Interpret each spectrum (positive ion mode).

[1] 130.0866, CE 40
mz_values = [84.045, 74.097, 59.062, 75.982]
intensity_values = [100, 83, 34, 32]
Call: Ion formula C6H12NO2+; adduct and structure open. Estimated probability 0.99. Retention 16.5 min.
Fragment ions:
  84.045 C4H6NO+
  74.097 C4H12N+

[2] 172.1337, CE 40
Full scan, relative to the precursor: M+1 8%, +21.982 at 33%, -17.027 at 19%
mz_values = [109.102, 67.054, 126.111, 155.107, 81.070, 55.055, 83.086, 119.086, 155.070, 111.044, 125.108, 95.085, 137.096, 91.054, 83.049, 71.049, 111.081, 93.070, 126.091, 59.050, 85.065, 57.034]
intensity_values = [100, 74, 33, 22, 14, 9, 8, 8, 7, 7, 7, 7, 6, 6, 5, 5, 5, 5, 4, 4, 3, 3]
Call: Ion formula C9H18NO2+; adduct and structure open. Estimated probability 1.00. Retention 16.6 min.
Fragment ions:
  155.107 C9H15O2+
  137.096 C9H13O+
  119.086 C9H11+
  111.081 C7H11O+
  109.102 C8H13+
  95.085 C7H11+
  93.070 C7H9+
  91.054 C7H7+
  83.086 C6H11+
  83.049 C5H7O+
  81.070 C6H9+
  71.049 C4H7O+
  67.054 C5H7+
  55.055 C4H7+

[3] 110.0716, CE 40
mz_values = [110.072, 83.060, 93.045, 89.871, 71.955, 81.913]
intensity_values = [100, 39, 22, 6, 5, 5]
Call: Ion formula C5H8N3+; adduct and structure open. Possibly formed in the source. Estimated probability 0.99. Retention 16.6 min.
Fragment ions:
  110.072 C5H8N3+ precursor
  93.045 C5H5N2+
  83.060 C4H7N2+

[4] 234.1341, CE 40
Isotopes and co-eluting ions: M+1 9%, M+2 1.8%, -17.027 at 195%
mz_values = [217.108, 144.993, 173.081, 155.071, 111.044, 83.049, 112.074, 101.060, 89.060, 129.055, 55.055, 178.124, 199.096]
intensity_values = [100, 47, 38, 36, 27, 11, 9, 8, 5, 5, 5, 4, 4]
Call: Ion formula C10H20NO5+; adduct and structure open. Estimated probability 1.00. Retention 16.6 min.
Fragment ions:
  217.108 C10H17O5+
  173.081 C8H13O4+
  155.071 C8H11O3+
  129.055 C6H9O3+
  111.044 C6H7O2+
  101.060 C5H9O2+
  89.060 C4H9O2+
  83.049 C5H7O+
  55.055 C4H7+

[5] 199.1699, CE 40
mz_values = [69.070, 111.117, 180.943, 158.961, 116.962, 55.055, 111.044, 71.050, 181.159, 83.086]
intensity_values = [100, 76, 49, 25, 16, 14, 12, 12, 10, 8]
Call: Ion formula C12H23O2+; adduct and structure open. Estimated probability 0.97. Retention 16.6 min.
Fragment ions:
  181.159 C12H21O+
  111.117 C8H15+
  83.086 C6H11+
  71.050 C4H7O+
  69.070 C5H9+
  55.055 C4H7+

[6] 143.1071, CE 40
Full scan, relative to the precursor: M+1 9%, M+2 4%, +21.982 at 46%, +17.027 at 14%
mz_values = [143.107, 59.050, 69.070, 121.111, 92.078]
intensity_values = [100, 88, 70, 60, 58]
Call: Ion formula C8H15O2+; adduct and structure open. Estimated probability 0.98. Retention 16.6 min.
Fragment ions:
  143.107 C8H15O2+ precursor
  69.070 C5H9+
  59.050 C3H7O+
Ranked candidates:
  0.14 2,4-dimethylhex-4-enoic acid, CC=C(C)CC(C)C(=O)O as [M+H]+
  0.07 Ethyl 2-hydroxy-3-methylpentanoate, CCOC(=O)C(O)C(C)CC as [M+H-H2O]+
  0.06 3-Hydroxyvalproic acid, CCCC(C(=O)O)C(O)CC as [M+H-H2O]+
  0.73 not listed

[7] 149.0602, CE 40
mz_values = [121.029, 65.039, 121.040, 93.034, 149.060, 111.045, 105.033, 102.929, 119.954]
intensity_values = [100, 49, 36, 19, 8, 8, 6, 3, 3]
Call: Ion formula C9H9O2+; adduct and structure open. Estimated probability 1.00. Retention 16.6 min.
Fragment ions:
  149.060 C9H9O2+ precursor
  121.029 C7H5O2+
  111.045 C6H7O2+
  105.033 C7H5O+
  93.034 C6H5O+
  65.039 C5H5+
Ranked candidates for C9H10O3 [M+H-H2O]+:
  0.23 Ethyl salicylate, CCOC(=O)c1ccccc1O
  0.03 2-Ethoxybenzoic acid, CCOc1ccccc1C(=O)O
  0.74 not listed

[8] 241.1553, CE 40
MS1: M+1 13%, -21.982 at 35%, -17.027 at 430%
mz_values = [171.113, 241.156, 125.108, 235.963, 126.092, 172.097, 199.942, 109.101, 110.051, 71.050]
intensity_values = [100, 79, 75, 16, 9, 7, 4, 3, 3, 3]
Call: Ion formula C12H21N2O3+; adduct and structure open. Estimated probability 0.91. Retention 16.6 min.
Fragment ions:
  241.156 C12H21N2O3+ precursor
  172.097 C8H14NO3+
  171.113 C8H15N2O2+
  126.092 C7H12NO+
  125.108 C7H13N2+

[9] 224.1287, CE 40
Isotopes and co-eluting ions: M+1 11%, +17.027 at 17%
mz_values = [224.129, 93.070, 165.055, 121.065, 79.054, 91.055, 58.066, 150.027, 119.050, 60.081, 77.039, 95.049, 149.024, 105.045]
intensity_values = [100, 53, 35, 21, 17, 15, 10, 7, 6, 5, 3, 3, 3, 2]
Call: Ion formula C12H18NO3+; adduct and structure open. Estimated probability 1.00. Retention 16.6 min.
Fragment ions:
  224.129 C12H18NO3+ precursor
  165.055 C9H9O3+
  121.065 C8H9O+
  119.050 C8H7O+
  95.049 C6H7O+
  93.070 C7H9+
  91.055 C7H7+
  79.054 C6H7+
  77.039 C6H5+
  60.081 C3H10N+
  58.066 C3H8N+
Ranked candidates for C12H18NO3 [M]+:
  0.10 tyrosine betaine, C[N+](C)(C)C(Cc1ccc(O)cc1)C(=O)O
  0.05 C[N+](C)(C)CC(OC(=O)O)c1ccccc1 (in silico)
  0.85 not listed

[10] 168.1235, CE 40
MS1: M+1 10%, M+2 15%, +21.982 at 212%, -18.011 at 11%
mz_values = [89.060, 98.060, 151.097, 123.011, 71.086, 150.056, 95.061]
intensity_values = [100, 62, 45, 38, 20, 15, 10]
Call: Ion formula C6H18NO4+; adduct and structure open. Estimated probability 1.00. Retention 16.7 min.
Fragment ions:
  151.097 C6H15O4+
  89.060 C4H9O2+
  71.086 C5H11+

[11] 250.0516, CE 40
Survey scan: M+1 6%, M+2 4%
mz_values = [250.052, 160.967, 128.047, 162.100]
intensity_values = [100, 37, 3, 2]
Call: Ion formula C7H17KNO4S+; adduct and structure open. This ion alone may not settle the call. Estimated probability 0.93. Retention 16.7 min.
Fragment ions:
  250.052 C7H17KNO4S+ precursor
  160.967 C3H6KO3S+
  128.047 C4H11KNO+

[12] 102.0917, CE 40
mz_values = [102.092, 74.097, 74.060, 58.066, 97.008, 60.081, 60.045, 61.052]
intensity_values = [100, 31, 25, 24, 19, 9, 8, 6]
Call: Ion formula C5H12NO+; adduct and structure open. Estimated probability 1.00. Retention 16.7 min.
Fragment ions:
  102.092 C5H12NO+ precursor
  74.097 C4H12N+
  74.060 C3H8NO+
  60.081 C3H10N+
  60.045 C2H6NO+
  58.066 C3H8N+

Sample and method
Instrument: Thermo Q Exactive HF-X Orbitrap
This injection: method: positive ion data-dependent MS/MS; run type: pooled QC; chromatography: HILIC; SeQuant ZIC- pHILIC (150 x 2.1mm,5um); material: Blood (serum)
Data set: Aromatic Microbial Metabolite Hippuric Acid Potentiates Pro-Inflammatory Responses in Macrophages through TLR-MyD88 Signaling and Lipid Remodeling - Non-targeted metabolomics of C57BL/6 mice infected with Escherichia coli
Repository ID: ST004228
